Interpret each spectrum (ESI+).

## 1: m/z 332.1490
113.1188	226
123.0828	157
148.0182	139
149.0327	180
149.0611	999	C9H9O2+ loss of C9H13NO3
149.0862	116
187.1012	151
231.0634	157	C13H11O4+ loss of C5H11NO
314.1351	192	C18H20NO4+ loss of H2O
315.1206	134	C18H19O5+ loss of NH3
Result: Ion formula probably C18H22NO5+. tR 1.6 min.

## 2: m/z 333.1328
137.0602	587	C8H9O2+ loss of C10H12O4
138.0628	121
140.9902	95
149.0602	168	C9H9O2+ loss of C9H12O4
167.0697	999	C9H11O3+ loss of C9H10O3
168.0706	119
169.0865	82	C9H13O3+ loss of C9H8O3
211.0759	88	C14H11O2+ loss of C4H10O4
303.1165	88
315.1172	79
Result: Ion formula C18H21O6+; adduct and structure open. tR 2.2 min.

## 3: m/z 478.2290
107.0507	426	C7H7O+
115.0408	611	C5H7O3+
133.0497	999	C5H9O4+
149.0962	366	C10H13O+
150.0741	339
173.1003	311
233.1133	339
259.0813	339	C11H15O7+
295.0999	502	C11H19O9+ loss of C10H17NO2
414.1630	311
Result: Ion formula C21H36NO11+; adduct and structure open. tR 2.6 min.

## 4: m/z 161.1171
83.0842	475	C6H11+ loss of C2H6O3
91.0522	156
97.1018	723	C7H13+ loss of CH2O2 + H2O
107.0820	369
125.0962	751	C8H13O+ loss of 2 H2O
126.0971	149
132.0562	205
143.1076	999	C8H15O2+ loss of H2O
144.1098	184
145.1108	234
Result: Likely formula C8H16O3 ([M+H]+, ion C8H17O3+). tR 2.7 min.
Candidates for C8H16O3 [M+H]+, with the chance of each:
- 3-Hydroxyoctanoic acid, CCCCCC(O)CC(=O)O 26%
- 8-Hydroxyoctanoic acid, O=C(O)CCCCCCCO 18%
- 7-Hydroxyoctanoic acid, CC(O)CCCCCC(=O)O 10%
- other 46%

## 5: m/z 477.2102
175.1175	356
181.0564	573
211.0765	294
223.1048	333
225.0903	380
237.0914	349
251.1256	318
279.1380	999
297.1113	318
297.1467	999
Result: No confident match or formula. tR 2.9 min.

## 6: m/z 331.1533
137.0590	558	C8H9O2+ loss of C11H14O3
149.0609	479	C9H9O2+ loss of C10H14O3
151.0386	386	C8H7O3+ loss of C11H16O2
151.0757	999	C9H11O2+ loss of C10H12O3
253.1208	353	C17H17O2+ loss of C2H6O3
285.1102	335	C17H17O4+ loss of C2H6O
287.1255	901	C17H19O4+ loss of C2H4O
313.1453	627	C19H21O4+ loss of H2O
329.2154	822
331.1512	604	C19H23O5+ (precursor)
Result: Ion formula C19H23O5+; adduct and structure open. tR 2.9 min.

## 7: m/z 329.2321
91.0558	156	C7H7+
105.0336	180	C7H5O+
155.1064	205	C9H15O2+ loss of C9H18O3
157.1222	775	C9H17O2+ loss of C9H16O3
173.1181	420	C9H17O3+ loss of C9H16O2
195.1378	180	C12H19O2+ loss of C6H14O3
211.1313	377	C12H19O3+ loss of C6H14O2
293.2092	999	C18H29O3+ loss of 2 H2O
311.2210	915	C18H31O4+ loss of H2O
312.2242	286
Result: Ion formula probably C18H33O5+. tR 4.4 min.

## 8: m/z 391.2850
109.1058	209
123.0806	177	C8H11O+
162.1431	168
315.2372	209
355.2651	999	C24H35O2+ loss of 2 H2O
356.2684	199
373.2735	696	C24H37O3+ loss of H2O
374.2744	190
389.1935	243
391.2848	623	C24H39O4+ (precursor)
Result: Ion formula C24H39O4+; adduct and structure open. tR 4.4 min.

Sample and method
Acquired on: maXis
Study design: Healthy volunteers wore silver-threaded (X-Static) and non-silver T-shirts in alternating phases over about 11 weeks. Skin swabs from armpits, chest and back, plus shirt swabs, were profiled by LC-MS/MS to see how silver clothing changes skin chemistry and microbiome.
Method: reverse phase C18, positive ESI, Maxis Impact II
Run type: blank
Dataset: Lululemon clothes study
